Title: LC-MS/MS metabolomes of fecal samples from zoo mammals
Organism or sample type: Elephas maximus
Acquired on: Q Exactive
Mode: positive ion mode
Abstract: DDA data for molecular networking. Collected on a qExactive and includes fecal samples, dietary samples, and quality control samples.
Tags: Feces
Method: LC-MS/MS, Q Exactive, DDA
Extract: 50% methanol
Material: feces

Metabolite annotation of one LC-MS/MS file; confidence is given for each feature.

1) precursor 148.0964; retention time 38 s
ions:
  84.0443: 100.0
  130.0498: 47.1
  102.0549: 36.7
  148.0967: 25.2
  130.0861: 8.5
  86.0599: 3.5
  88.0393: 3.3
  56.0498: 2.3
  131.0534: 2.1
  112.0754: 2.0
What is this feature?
The ion is C6H14NO3+.
Peak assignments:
- 84.0443: C4H6NO+
- 102.0549: C4H8NO2+
- 130.0861: C6H12NO2+
- 148.0967: precursor

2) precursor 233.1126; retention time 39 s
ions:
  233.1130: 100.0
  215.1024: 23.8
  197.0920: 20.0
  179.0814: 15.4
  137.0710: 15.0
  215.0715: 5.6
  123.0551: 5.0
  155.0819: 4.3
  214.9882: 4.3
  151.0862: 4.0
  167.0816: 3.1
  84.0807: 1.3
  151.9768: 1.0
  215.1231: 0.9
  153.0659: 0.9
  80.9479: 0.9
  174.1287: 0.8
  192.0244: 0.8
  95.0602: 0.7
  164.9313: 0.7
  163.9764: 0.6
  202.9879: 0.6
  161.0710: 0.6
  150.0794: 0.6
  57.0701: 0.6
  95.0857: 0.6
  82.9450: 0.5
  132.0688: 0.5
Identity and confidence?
Likely formula C9H16N2O5 ([M+H]+, ion C9H17N2O5+).
Chance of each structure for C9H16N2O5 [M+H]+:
- CC(O)c1ncc(C(O)C(O)C(O)CO)[nH]1: 0.44
- other: 0.56
Peak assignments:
- 84.0807: C5H10N+
- 123.0551: C6H7N2O+
- 137.0710: C7H9N2O+
- 151.0862: C8H11N2O+
- 155.0819: C7H11N2O2+
- 167.0816: C8H11N2O2+
- 179.0814: C9H11N2O2+
- 197.0920: C9H13N2O3+
- 215.1024: C9H15N2O4+
- 233.1130: precursor

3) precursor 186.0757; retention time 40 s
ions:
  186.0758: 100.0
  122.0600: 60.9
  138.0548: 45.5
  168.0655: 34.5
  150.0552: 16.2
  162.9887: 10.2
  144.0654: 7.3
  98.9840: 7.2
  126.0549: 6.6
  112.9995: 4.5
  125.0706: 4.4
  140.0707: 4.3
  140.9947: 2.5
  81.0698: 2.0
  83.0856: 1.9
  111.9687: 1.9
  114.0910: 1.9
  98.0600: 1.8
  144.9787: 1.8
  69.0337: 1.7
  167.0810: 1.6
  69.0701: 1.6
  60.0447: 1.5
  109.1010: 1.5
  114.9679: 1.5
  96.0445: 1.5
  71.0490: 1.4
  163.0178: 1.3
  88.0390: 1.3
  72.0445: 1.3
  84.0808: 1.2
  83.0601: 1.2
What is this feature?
The ion is C8H12NO4+.
Peak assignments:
- 122.0600: C7H8NO+
- 126.0549: C6H8NO2+
- 138.0548: C7H8NO2+
- 140.0707: C7H10NO2+
- 144.0654: C6H10NO3+
- 150.0552: C8H8NO2+
- 168.0655: C8H10NO3+
- 186.0758: precursor

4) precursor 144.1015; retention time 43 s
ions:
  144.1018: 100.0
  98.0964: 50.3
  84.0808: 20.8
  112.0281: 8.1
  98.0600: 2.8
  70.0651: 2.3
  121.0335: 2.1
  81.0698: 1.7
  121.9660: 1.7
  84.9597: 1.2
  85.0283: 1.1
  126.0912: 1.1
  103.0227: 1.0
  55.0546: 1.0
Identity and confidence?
The ion is C7H14NO2+.
Peak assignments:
- 70.0651: C4H8N+
- 84.0808: C5H10N+
- 98.0600: C5H8NO+
- 98.0964: C6H12N+
- 144.1018: precursor

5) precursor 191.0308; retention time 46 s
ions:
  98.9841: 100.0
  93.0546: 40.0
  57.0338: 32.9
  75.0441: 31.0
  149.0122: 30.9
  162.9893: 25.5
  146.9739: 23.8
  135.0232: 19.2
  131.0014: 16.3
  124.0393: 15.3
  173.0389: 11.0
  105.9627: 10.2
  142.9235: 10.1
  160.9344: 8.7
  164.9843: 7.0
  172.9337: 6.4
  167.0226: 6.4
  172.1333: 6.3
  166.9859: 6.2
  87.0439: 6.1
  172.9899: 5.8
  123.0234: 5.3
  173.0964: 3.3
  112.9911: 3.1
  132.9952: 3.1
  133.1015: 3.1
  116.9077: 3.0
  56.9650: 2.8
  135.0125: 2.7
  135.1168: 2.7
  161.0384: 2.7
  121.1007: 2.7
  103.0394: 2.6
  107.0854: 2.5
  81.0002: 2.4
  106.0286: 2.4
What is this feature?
The ion is C3H12O7P+. This ion alone may not settle the call.
Peak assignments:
- 57.0338: C3H5O+
- 75.0441: C3H7O2+
- 93.0546: C3H9O3+
- 98.9841: H4O4P+

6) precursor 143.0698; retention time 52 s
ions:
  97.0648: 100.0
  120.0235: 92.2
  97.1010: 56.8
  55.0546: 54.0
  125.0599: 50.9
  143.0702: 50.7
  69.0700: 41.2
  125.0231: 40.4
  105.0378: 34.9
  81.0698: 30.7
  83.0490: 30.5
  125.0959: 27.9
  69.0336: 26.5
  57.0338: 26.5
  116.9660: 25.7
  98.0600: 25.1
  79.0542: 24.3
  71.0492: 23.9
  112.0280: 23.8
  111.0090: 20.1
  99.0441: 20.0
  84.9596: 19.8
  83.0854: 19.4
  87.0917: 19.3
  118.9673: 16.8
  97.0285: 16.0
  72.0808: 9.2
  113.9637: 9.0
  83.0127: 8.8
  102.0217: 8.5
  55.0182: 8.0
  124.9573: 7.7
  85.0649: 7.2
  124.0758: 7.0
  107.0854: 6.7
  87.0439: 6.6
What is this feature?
The ion is C7H11O3+.
Peak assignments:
- 55.0182: C3H3O+
- 55.0546: C4H7+
- 57.0338: C3H5O+
- 69.0336: C4H5O+
- 69.0700: C5H9+
- 71.0492: C4H7O+
- 79.0542: C6H7+
- 81.0698: C6H9+
- 83.0127: C4H3O2+
- 83.0490: C5H7O+
- 85.0649: C5H9O+
- 87.0439: C4H7O2+
- 97.0285: C5H5O2+
- 97.0648: C6H9O+
- 99.0441: C5H7O2+
- 125.0599: C7H9O2+
- 143.0702: precursor

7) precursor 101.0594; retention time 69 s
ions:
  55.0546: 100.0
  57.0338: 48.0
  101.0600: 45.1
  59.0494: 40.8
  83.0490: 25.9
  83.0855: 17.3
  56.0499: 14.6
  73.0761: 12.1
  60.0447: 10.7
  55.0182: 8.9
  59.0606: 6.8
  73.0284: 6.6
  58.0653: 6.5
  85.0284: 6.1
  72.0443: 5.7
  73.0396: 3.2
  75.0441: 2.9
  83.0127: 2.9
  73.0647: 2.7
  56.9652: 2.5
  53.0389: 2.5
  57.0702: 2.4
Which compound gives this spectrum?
The ion is C5H9O2+.
Peak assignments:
- 55.0182: C3H3O+
- 55.0546: C4H7+
- 57.0338: C3H5O+
- 59.0494: C3H7O+
- 73.0284: C3H5O2+
- 83.0490: C5H7O+
- 85.0284: C4H5O2+
- 101.0600: precursor

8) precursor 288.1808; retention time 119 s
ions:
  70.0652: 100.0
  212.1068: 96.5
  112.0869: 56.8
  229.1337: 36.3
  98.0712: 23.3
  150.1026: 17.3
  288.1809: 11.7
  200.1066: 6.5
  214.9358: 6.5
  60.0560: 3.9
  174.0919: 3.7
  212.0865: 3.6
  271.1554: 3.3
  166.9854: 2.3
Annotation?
Likely formula C15H21N5O ([M+H]+, ion C15H22N5O+).
Chance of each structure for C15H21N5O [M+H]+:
- N=C(N)NCCCC1NCCc2c1[nH]c1ccc(O)cc21: 0.34
- N=C(N)NCCCC1NCCc2c1[nH]c1cc(O)ccc21 (in silico): 0.05
- other: 0.61
Peak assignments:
- 70.0652: C4H8N+
- 98.0712: C4H8N3+
- 112.0869: C5H10N3+
- 150.1026: C8H12N3+
- 200.1066: C13H14NO+
- 229.1337: C14H17N2O+
- 288.1809: precursor

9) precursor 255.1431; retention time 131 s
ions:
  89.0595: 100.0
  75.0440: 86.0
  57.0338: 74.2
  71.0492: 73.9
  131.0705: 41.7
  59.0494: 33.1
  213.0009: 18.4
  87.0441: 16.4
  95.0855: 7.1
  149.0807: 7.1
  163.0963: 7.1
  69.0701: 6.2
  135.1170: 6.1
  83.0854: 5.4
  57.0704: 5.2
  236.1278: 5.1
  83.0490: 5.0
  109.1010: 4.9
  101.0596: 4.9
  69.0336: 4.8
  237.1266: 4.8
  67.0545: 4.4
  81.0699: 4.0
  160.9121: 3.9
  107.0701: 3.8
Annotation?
Likely formula C10H22O7 ([M+H]+, ion C10H23O7+).
Chance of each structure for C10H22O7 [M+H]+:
- COCC(O)COCC(O)COCC(O)CO: 0.33
- COC(COC(CO)CO)COC(CO)CO: 0.03
- other: 0.64
Peak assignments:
- 57.0338: C3H5O+
- 57.0704: C4H9+
- 59.0494: C3H7O+
- 67.0545: C5H7+
- 69.0336: C4H5O+
- 69.0701: C5H9+
- 71.0492: C4H7O+
- 75.0440: C3H7O2+
- 83.0490: C5H7O+
- 83.0854: C6H11+
- 87.0441: C4H7O2+
- 89.0595: C4H9O2+
- 95.0855: C7H11+
- 101.0596: C5H9O2+
- 109.1010: C8H13+
- 131.0705: C6H11O3+
- 149.0807: C6H13O4+
- 163.0963: C7H15O4+

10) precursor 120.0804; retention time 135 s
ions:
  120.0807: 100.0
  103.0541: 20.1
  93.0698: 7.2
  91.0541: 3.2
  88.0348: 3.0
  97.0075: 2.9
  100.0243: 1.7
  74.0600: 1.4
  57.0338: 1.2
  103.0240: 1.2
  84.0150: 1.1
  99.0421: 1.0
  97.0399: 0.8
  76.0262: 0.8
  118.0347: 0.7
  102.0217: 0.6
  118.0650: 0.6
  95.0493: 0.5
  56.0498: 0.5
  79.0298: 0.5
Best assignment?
The ion is C8H10N+.
Peak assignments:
- 91.0541: C7H7+
- 93.0698: C7H9+
- 103.0541: C8H7+
- 120.0807: precursor

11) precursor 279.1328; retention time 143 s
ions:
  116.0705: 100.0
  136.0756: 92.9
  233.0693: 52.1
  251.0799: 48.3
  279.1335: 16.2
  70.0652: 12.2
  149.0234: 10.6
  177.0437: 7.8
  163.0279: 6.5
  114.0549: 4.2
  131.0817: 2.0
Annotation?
Likely formula C14H18N2O4 ([M+H]+, ion C14H19N2O4+). Class: Carboxylic acids and derivatives.
Chance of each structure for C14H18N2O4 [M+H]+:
- tyrosyl-proline, NC(Cc1ccc(O)cc1)C(=O)N1CCCC1C(=O)O: 0.30
- other: 0.70
Peak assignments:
- 70.0652: C4H8N+
- 114.0549: C5H8NO2+
- 116.0705: C5H10NO2+
- 136.0756: C8H10NO+
- 149.0234: C8H5O3+
- 279.1335: precursor

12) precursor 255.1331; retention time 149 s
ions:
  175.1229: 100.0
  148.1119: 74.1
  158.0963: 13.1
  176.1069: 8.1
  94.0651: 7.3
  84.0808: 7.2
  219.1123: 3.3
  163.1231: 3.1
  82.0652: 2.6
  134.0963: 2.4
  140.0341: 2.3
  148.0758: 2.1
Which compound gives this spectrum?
The ion is C12H19N2O4+. Class: Carboxylic acids and derivatives.
Peak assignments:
- 84.0808: C5H10N+
- 94.0651: C6H8N+
- 148.1119: C10H14N+
- 158.0963: C11H12N+
- 175.1229: C11H15N2+
- 176.1069: C11H14NO+

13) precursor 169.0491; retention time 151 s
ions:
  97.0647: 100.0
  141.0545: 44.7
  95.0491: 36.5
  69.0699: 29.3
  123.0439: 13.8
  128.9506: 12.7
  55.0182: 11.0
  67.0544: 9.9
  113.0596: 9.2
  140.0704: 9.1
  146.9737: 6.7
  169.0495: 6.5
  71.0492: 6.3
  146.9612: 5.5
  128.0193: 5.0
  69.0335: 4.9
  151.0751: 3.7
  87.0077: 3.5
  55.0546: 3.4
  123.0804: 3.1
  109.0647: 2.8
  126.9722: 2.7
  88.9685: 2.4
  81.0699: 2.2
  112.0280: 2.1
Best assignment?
The ion is C8H9O4+.
Chance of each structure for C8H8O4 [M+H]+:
- Norcantharidin, O=C1OC(=O)C2C3CCC(O3)C12: 0.11
- other: 0.89
Peak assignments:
- 55.0182: C3H3O+
- 67.0544: C5H7+
- 69.0335: C4H5O+
- 69.0699: C5H9+
- 71.0492: C4H7O+
- 95.0491: C6H7O+
- 97.0647: C6H9O+
- 113.0596: C6H9O2+
- 123.0439: C7H7O2+
- 141.0545: C7H9O3+
- 169.0495: precursor

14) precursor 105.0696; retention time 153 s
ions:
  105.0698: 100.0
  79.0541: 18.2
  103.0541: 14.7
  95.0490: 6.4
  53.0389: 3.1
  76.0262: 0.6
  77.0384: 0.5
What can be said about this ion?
The ion is C8H9+.
Peak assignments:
- 53.0389: C4H5+
- 79.0541: C6H7+
- 105.0698: precursor

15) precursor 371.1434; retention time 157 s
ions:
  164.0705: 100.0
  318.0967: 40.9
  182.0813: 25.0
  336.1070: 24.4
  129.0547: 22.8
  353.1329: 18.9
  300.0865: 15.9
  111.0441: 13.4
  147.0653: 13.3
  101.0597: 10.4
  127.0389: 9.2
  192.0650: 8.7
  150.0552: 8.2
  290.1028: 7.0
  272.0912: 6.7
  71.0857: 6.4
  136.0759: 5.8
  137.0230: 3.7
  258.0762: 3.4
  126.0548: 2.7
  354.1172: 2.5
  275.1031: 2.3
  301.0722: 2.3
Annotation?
The ion is C16H23N2O8+.
Peak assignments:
- 71.0857: C5H11+
- 101.0597: C5H9O2+
- 111.0441: C6H7O2+
- 127.0389: C6H7O3+
- 129.0547: C6H9O3+
- 136.0759: C8H10NO+
- 147.0653: C6H11O4+
- 150.0552: C8H8NO2+
- 164.0705: C9H10NO2+
- 182.0813: C9H12NO3+
- 192.0650: C10H10NO3+
- 272.0912: C15H14NO4+
- 290.1028: C15H16NO5+
- 300.0865: C16H14NO5+
- 318.0967: C16H16NO6+
- 336.1070: C16H18NO7+

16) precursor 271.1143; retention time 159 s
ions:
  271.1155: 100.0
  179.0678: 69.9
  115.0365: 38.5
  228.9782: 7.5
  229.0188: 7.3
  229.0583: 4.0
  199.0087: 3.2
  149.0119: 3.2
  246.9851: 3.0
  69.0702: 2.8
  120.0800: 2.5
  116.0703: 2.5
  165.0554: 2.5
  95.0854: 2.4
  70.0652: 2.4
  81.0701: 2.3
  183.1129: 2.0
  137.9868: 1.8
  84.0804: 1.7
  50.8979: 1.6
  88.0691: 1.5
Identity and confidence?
Likely formula C11H20O6 ([M+Na]+, ion C11H20NaO6+).
Peak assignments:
- 69.0702: C5H9+
- 115.0365: C3H8NaO3+
- 179.0678: C8H12NaO3+
- 271.1155: precursor

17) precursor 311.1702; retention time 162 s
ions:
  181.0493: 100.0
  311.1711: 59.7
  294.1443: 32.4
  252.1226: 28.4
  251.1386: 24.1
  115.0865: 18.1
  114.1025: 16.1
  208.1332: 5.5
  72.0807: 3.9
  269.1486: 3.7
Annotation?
Likely formula C14H22N4O4 ([M+H]+, ion C14H23N4O4+).
Chance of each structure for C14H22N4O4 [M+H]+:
- COc1cc(C(=O)NCCCCN=C(N)N)cc(OC)c1O: 0.42
- other: 0.58
Peak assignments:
- 114.1025: C5H12N3+
- 115.0865: C5H11N2O+
- 181.0493: C9H9O4+
- 208.1332: C12H18NO2+
- 251.1386: C13H19N2O3+
- 252.1226: C13H18NO4+
- 294.1443: C14H20N3O4+
- 311.1711: precursor

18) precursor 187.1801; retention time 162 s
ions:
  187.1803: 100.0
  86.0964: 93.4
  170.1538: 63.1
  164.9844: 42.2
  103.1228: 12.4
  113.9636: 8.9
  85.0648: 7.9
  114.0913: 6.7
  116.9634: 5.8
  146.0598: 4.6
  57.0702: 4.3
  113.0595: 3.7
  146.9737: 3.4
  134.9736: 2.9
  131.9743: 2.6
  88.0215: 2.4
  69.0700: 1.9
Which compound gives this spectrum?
Likely formula C10H22N2O ([M+H]+, ion C10H23N2O+). Class: Carboximidic acids and derivatives.
Peak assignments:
- 57.0702: C4H9+
- 85.0648: C5H9O+
- 86.0964: C5H12N+
- 103.1228: C5H15N2+
- 114.0913: C6H12NO+
- 170.1538: C10H20NO+
- 187.1803: precursor
